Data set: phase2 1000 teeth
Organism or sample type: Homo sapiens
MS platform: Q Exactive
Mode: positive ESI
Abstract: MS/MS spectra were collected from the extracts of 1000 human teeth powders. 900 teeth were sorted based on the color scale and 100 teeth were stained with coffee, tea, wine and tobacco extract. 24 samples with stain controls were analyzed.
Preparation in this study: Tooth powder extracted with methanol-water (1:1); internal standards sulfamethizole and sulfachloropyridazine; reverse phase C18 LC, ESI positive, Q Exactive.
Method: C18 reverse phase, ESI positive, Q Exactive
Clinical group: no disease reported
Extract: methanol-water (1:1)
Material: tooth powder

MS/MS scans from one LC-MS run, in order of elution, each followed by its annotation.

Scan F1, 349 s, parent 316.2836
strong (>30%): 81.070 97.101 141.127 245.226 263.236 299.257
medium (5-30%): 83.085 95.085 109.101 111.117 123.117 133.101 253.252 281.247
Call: The ion is C18H38NO3+. Likely class: Fatty Acyls.
Peak assignments: 299.257 C18H35O3+ loss of NH3; 281.247 C18H33O2+ loss of H2O + NH3; 263.236 C18H31O+ loss of 2 H2O + NH3; 253.252 C17H33O+ loss of CH5NO2; 245.226 C18H29+ loss of H9NO3; 141.127 C9H17O+ loss of C9H21NO2; 133.101 C10H13+ loss of C8H25NO3; 123.117 C9H15+ loss of C9H23NO3; 111.117 C8H15+; 109.101 C8H13+; 97.101 C7H13+; 95.085 C7H11+; 83.085 C6H11+; 81.070 C6H9+

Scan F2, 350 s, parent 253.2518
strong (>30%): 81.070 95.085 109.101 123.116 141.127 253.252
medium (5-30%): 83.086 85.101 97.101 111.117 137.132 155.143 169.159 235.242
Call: C17H33O+; most likely C17H32O as [M+H]+. No structure assigned.
Peak assignments: 253.252 precursor; 235.242 C17H31+ loss of H2O; 169.159 C11H21O+ loss of C6H12; 155.143 C10H19O+ loss of C7H14; 141.127 C9H17O+ loss of C8H16; 137.132 C10H17+ loss of C7H16O; 123.116 C9H15+ loss of C8H18O; 111.117 C8H15+ loss of C9H18O; 109.101 C8H13+ loss of C9H20O; 97.101 C7H13+ loss of C10H20O; 95.085 C7H11+ loss of C10H22O; 85.101 C6H13+ loss of C11H20O; 83.086 C6H11+ loss of C11H22O; 81.070 C6H9+ loss of C11H24O

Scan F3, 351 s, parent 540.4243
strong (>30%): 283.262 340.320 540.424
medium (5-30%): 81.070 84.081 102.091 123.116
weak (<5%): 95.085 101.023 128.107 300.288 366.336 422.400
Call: The ion is C31H58NO6+. Likely class: Fatty Acyls.
Peak assignments: 540.424 precursor; 366.336 C23H44NO2+ loss of C8H14O4; 340.320 C21H42NO2+; 283.262 C18H35O2+; 123.116 C9H15+; 102.091 C5H12NO+; 84.081 C5H10N+; 81.070 C6H9+

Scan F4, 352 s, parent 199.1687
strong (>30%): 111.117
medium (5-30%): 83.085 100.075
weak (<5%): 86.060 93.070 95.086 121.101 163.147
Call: C12H23O2+; most likely C12H22O2 as [M+H]+. No structure assigned.
Chance of each structure for C12H22O2 [M+H]+: 1-Octen-3-yl butyrate, C=CC(CCCCC)OC(=O)CCC (21%); oct-7-enyl butanoate, C=CCCCCCCOC(=O)CCC (9%); [(Z)-oct-5-enyl] 2-methylpropanoate, CCC=CCCCCOC(=O)C(C)C (4%); something else (66%)
Peak assignments: 111.117 C8H15+ loss of C4H8O2; 83.085 C6H11+ loss of C6H12O2

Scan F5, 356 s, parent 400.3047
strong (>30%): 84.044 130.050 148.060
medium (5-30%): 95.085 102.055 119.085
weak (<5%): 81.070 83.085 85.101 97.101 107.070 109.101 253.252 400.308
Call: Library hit: CCCCCCCCCCCCCCCCC(=O)NC(CCC(=O)O)C(=O)O; C22H41NO5; [M+H]+. Branching and double-bond position are not determined by this spectrum.
Peak assignments: 400.308 precursor; 148.060 C5H10NO4+; 130.050 C5H8NO3+; 109.101 C8H13+; 102.055 C4H8NO2+; 97.101 C7H13+; 95.085 C7H11+; 85.101 C6H13+; 84.044 C4H6NO+; 83.085 C6H11+; 81.070 C6H9+

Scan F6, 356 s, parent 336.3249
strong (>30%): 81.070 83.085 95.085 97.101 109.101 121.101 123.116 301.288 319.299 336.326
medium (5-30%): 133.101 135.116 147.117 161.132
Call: C22H42NO+; most likely C22H41NO as [M+H]+. No structure assigned.
Peak assignments: 336.326 precursor; 319.299 C22H39O+ loss of NH3; 301.288 C22H37+ loss of H2O + NH3; 161.132 C12H17+ loss of C10H25NO; 147.117 C11H15+ loss of C11H27NO; 135.116 C10H15+; 133.101 C10H13+; 123.116 C9H15+; 121.101 C9H13+; 109.101 C8H13+; 97.101 C7H13+; 95.085 C7H11+; 83.085 C6H11+; 81.070 C6H9+

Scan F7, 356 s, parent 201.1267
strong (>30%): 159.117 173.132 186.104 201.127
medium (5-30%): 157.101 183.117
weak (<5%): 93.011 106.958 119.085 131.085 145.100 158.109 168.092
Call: The ion is C14H17O+.
Peak assignments: 201.127 precursor; 186.104 C13H14O+•; 183.117 C14H15+ loss of H2O; 173.132 C13H17+ loss of CO; 159.117 C12H15+ loss of C2H2O; 157.101 C12H13+ loss of C2H4O; 119.085 C9H11+ loss of C5H6O

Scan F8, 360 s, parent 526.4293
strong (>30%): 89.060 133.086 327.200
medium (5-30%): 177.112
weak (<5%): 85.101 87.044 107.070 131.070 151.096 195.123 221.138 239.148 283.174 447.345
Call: C27H60NO8+; most likely C27H56O8 as [M+NH4]+. No structure assigned. Likely class: Organooxygen compounds.
Chance of each structure for C27H56O8 [M+NH4]+: CCCCCCCCCCCCCOCCOCCOCCOCCOCCOCCOCCO (19%); CCCCCCCCCCCC(C)OCCOCCOCCOCCOCCOCCOCCO (in silico) (10%); something else (71%)
Peak assignments: 327.200 C14H31O8+ loss of C13H29N; 283.174 C12H27O7+; 239.148 C10H23O6+

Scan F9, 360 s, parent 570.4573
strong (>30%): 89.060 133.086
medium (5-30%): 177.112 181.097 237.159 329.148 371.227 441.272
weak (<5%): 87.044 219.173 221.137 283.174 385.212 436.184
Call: C29H64NO9+; most likely C29H60O9 as [M+NH4]+. No structure assigned. Likely class: Organooxygen compounds.
Chance of each structure for C29H60O9 [M+NH4]+: CCCCCCCCCCCC(C)OCCOCCOCCOCCOCCOCCOCCOCCO (26%); CCCCCCCCCCCCCOCCOCCOCCOCCOCCOCCOCCOCCO (14%); CCCCCCCCCCC(CC)OCCOCCOCCOCCOCCOCCOCCOCCO (in silico) (4%); CCCCCCC(CCCCCC)OCCOCCOCCOCCOCCOCCOCCOCCO (in silico) (3%); something else (53%)
Peak assignments: 371.227 C16H35O9+ loss of C13H29N; 177.112 C8H17O4+; 133.086 C6H13O3+; 89.060 C4H9O2+

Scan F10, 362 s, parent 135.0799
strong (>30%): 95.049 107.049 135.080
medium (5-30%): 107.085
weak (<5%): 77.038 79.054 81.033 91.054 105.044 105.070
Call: The ion is C9H11O+. Likely class: Phenol ethers.
Peak assignments: 135.080 precursor; 107.085 C8H11+ loss of CO; 107.049 C7H7O+ loss of C2H4; 95.049 C6H7O+ loss of C3H4

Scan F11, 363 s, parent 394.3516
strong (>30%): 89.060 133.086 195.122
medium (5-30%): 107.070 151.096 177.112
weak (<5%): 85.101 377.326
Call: C21H48NO5+; most likely C21H44O5 as [M+NH4]+. No structure assigned. Likely class: Organooxygen compounds.
Chance of each structure for C21H44O5 [M+NH4]+: 2-[2-[2-(2-tridecoxyethoxy)ethoxy]ethoxy]ethanol, CCCCCCCCCCCCCOCCOCCOCCOCCO (13%); 2-[2-[2-(2-tridecan-7-yloxyethoxy)ethoxy]ethoxy]ethanol, CCCCCCC(CCCCCC)OCCOCCOCCOCCO (6%); CCCCCCCCCCCC(C)OCCOCCOCCOCCO (in silico) (4%); something else (77%)
Peak assignments: 195.122 C8H19O5+ loss of C13H29N; 151.096 C6H15O4+; 107.070 C4H11O3+

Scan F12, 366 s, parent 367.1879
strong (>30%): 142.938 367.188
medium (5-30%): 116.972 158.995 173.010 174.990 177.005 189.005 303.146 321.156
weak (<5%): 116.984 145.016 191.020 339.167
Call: No confident match or formula.

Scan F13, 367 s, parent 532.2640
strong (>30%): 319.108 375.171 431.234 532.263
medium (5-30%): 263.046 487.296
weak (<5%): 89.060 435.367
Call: Unknown.

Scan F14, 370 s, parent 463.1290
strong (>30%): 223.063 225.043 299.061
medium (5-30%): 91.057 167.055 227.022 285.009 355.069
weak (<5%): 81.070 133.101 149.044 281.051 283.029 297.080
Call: The ion is C23H22F3N2O3S+.
Peak assignments: 297.080 C20H10FN2+ loss of C3H12F2O3S; 281.051 C16H7F2N2O+ loss of C7H15FO2S; 91.057 C4H11S+

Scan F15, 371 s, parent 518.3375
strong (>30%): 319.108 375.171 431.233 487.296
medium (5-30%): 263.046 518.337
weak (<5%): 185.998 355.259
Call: No confident match or formula.

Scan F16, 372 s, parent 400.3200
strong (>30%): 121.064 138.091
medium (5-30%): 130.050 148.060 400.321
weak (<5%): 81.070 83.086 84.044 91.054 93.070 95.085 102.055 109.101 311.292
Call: C26H41NO2, seen as [M+H]+: FA 18:2 amide of tyramine. Compound class: N-acyl amide.
Peak assignments: 400.321 precursor; 138.091 C8H12NO+; 121.064 C8H9O+; 109.101 C8H13+; 95.085 C7H11+; 93.070 C7H9+; 91.054 C7H7+; 83.086 C6H11+; 81.070 C6H9+

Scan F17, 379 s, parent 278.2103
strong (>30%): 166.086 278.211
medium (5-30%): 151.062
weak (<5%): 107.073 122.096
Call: Best structure, with high confidence: 2-Ethylhexyl 4-(dimethylamino)benzoate, CCCCC(CC)COC(=O)c1ccc(N(C)C)cc1 (C17H27NO2, [M+H]+). Likely class: Benzene and substituted derivatives.
Chance of each structure for C17H27NO2 [M+H]+: 2-Ethylhexyl 4-(dimethylamino)benzoate, CCCCC(CC)COC(=O)c1ccc(N(C)C)cc1 (93%); something else (7%)
Peak assignments: 278.211 precursor; 166.086 C9H12NO2+ (*OC(=O)c1ccc(N(C)C)cc1); 151.062 C8H9NO2+•

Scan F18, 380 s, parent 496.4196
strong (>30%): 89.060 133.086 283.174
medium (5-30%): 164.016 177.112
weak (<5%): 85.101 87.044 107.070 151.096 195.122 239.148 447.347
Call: C26H58NO7+; most likely C26H54O7 as [M+NH4]+. No structure assigned. Likely class: Organooxygen compounds.
Chance of each structure for C26H54O7 [M+NH4]+: 3,6,9,12,15,18-Hexaoxadotriacontan-1-ol, CCCCCCCCCCCCCCOCCOCCOCCOCCOCCOCCO (30%); CCCCCCCCCCCCC(C)OCCOCCOCCOCCOCCOCCO (in silico) (7%); something else (63%)
Peak assignments: 283.174 C12H27O7+; 239.148 C10H23O6+; 195.122 C8H19O5+

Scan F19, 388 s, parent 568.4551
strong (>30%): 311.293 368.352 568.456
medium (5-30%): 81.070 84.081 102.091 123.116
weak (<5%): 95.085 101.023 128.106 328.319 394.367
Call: The ion is C33H62NO6+. Likely class: Fatty Acyls.
Peak assignments: 568.456 precursor; 394.367 C25H48NO2+ loss of C8H14O4; 368.352 C23H46NO2+; 311.293 C20H39O2+; 123.116 C9H15+; 102.091 C5H12NO+; 84.081 C5H10N+; 81.070 C6H9+

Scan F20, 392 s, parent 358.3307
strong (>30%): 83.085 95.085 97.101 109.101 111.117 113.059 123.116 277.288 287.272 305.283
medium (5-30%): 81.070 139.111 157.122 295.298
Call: C21H44NO3+; most likely C21H40O3 as [M+NH4]+. No structure assigned.
Peak assignments: 305.283 C21H37O+ loss of 2 H2O + NH3; 295.298 C20H39O+ loss of CH5NO2; 287.272 C21H35+ loss of H9NO3; 277.288 C20H37+ loss of CH7NO3; 157.122 C9H17O2+; 139.111 C9H15O+; 123.116 C9H15+; 113.059 C6H9O2+; 111.117 C8H15+; 109.101 C8H13+; 97.101 C7H13+; 95.085 C7H11+; 83.085 C6H11+; 81.070 C6H9+

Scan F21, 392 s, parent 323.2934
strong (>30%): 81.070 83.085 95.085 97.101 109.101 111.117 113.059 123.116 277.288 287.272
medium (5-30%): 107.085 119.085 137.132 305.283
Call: The ion is C21H39O2+.
Peak assignments: 305.283 C21H37O+ loss of H2O; 287.272 C21H35+ loss of 2 H2O; 277.288 C20H37+ loss of CH2O2; 137.132 C10H17+ loss of C11H22O2; 123.116 C9H15+; 119.085 C9H11+; 113.059 C6H9O2+; 111.117 C8H15+; 109.101 C8H13+; 107.085 C8H11+; 97.101 C7H13+; 95.085 C7H11+; 83.085 C6H11+; 81.070 C6H9+

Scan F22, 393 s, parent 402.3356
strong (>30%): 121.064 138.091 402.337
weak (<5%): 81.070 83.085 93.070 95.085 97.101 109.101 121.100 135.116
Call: C26H44NO2+; most likely C26H43NO2 as [M+H]+. No structure assigned. Likely class: Phenols.
Peak assignments: 402.337 precursor; 138.091 C8H12NO+; 121.064 C8H9O+

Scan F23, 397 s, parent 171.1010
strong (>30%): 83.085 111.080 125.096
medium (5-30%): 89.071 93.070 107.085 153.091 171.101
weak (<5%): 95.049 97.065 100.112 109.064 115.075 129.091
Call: The ion is C9H15O3+.
Peak assignments: 171.101 precursor; 153.091 C9H13O2+ loss of H2O; 125.096 C8H13O+ loss of CH2O2; 111.080 C7H11O+ loss of C2H4O2; 107.085 C8H11+ loss of CH2O2 + H2O; 93.070 C7H9+ loss of C2H6O3; 83.085 C6H11+ loss of C3H4O3

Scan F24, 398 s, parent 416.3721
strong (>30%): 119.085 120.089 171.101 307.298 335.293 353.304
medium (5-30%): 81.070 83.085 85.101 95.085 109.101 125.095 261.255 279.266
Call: C24H50NO4+; most likely C24H46O4 as [M+NH4]+. No structure assigned.
Peak assignments: 353.304 C22H41O3+ loss of C2H9NO; 335.293 C22H39O2+ loss of C2H11NO2; 307.298 C21H39O+ loss of C3H11NO3; 171.101 C9H15O3+; 125.095 C8H13O+; 119.085 C9H11+; 109.101 C8H13+; 95.085 C7H11+; 85.101 C6H13+; 83.085 C6H11+; 81.070 C6H9+

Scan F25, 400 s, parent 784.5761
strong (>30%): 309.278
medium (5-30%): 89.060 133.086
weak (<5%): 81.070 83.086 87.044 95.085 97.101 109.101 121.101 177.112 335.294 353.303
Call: C40H82NO13+; most likely C40H78O13 as [M+NH4]+. No structure assigned.
Chance of each structure for C40H78O13 [M+NH4]+: CCCCCCCCC=CCCCCCCCC(=O)OCCOCCOCCOCCOCCOCCOCCOCCOCCOCCOCCO (in silico) (20%); something else (80%)
Peak assignments: 309.278 C20H37O2+; 133.086 C6H13O3+; 89.060 C4H9O2+

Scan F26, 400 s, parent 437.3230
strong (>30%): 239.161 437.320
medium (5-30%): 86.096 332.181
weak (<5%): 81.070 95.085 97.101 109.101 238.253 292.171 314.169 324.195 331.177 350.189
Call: No annotation.

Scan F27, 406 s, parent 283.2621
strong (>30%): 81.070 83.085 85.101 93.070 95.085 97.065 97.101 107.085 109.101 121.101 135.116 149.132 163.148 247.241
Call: The ion is C18H35O2+.
Peak assignments: 247.241 C18H31+ loss of 2 H2O; 149.132 C11H17+ loss of C7H18O2; 135.116 C10H15+ loss of C8H20O2; 121.101 C9H13+ loss of C9H22O2; 109.101 C8H13+ loss of C10H22O2; 107.085 C8H11+ loss of C10H24O2; 97.101 C7H13+ loss of C11H22O2; 97.065 C6H9O+ loss of C12H26O; 95.085 C7H11+ loss of C11H24O2; 93.070 C7H9+ loss of C11H26O2; 85.101 C6H13+ loss of C12H22O2; 83.085 C6H11+; 81.070 C6H9+

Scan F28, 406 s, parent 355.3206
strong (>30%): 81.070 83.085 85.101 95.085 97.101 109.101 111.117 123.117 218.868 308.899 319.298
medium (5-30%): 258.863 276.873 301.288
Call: Unknown.

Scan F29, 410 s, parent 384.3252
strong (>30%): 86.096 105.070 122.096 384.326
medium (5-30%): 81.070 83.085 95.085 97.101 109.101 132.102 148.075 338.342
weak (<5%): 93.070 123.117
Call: C26H42NO+; most likely C26H41NO as [M+H]+. No structure assigned. Likely class: Fatty Acyls.
Peak assignments: 384.326 precursor; 148.075 C9H10NO+; 123.117 C9H15+; 122.096 C8H12N+; 109.101 C8H13+; 105.070 C8H9+; 97.101 C7H13+; 95.085 C7H11+; 86.096 C5H12N+; 83.085 C6H11+; 81.070 C6H9+

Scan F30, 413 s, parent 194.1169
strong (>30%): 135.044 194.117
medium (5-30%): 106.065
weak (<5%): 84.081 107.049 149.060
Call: C11H16NO2+; most likely C11H15NO2 as [M+H]+. No structure assigned.
Chance of each structure for C11H15NO2 [M+H]+: 2-phenyl-2-(propylamino)acetic acid, CCCNC(C(=O)O)c1ccccc1 (46%); something else (54%)
Peak assignments: 194.117 precursor; 149.060 C9H9O2+ loss of C2H7N; 135.044 C8H7O2+ loss of C3H9N; 107.049 C7H7O+ loss of C4H9NO; 106.065 C7H8N+ loss of C4H8O2

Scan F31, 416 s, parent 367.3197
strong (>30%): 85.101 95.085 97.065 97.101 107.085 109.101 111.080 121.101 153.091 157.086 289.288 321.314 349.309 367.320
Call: The ion is C23H43O3+.
Peak assignments: 367.320 precursor; 349.309 C23H41O2+ loss of H2O; 321.314 C22H41O+ loss of CH2O2; 289.288 C21H37+ loss of C2H6O3; 157.086 C8H13O3+; 153.091 C9H13O2+; 121.101 C9H13+; 111.080 C7H11O+; 109.101 C8H13+; 107.085 C8H11+; 97.101 C7H13+; 97.065 C6H9O+; 95.085 C7H11+; 85.101 C6H13+

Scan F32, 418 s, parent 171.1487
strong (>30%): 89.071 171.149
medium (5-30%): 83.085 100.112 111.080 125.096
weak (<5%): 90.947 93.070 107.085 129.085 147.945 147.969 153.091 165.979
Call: C9H19N2O+; most likely C9H18N2O as [M+H]+. No structure assigned.
Chance of each structure for C9H18N2O [M+H]+: 1-Cyclohexyl-3-ethylurea, CCNC(=O)NC1CCCCC1 (23%); 2-amino-N-cyclohexylpropanamide, CC(N)C(=O)NC1CCCCC1 (7%); something else (70%)
Peak assignments: 171.149 precursor; 125.096 C8H13O+ loss of CH6N2; 111.080 C7H11O+ loss of C2H8N2; 107.085 C8H11+ loss of CH8N2O; 100.112 C6H14N+ loss of C3H5NO; 89.071 C3H9N2O+ loss of C6H10; 83.085 C6H11+ loss of C3H8N2O

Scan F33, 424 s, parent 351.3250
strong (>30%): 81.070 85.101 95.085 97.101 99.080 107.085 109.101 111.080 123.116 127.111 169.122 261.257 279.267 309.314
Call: The ion is C23H43O2+.
Peak assignments: 309.314 C21H41O+ loss of C2H2O; 279.267 C19H35O+ loss of C4H8O; 261.257 C19H33+ loss of C4H10O2; 169.122 C10H17O2+ loss of C13H26; 127.111 C8H15O+; 123.116 C9H15+; 111.080 C7H11O+; 109.101 C8H13+; 107.085 C8H11+; 99.080 C6H11O+; 97.101 C7H13+; 95.085 C7H11+; 85.101 C6H13+; 81.070 C6H9+
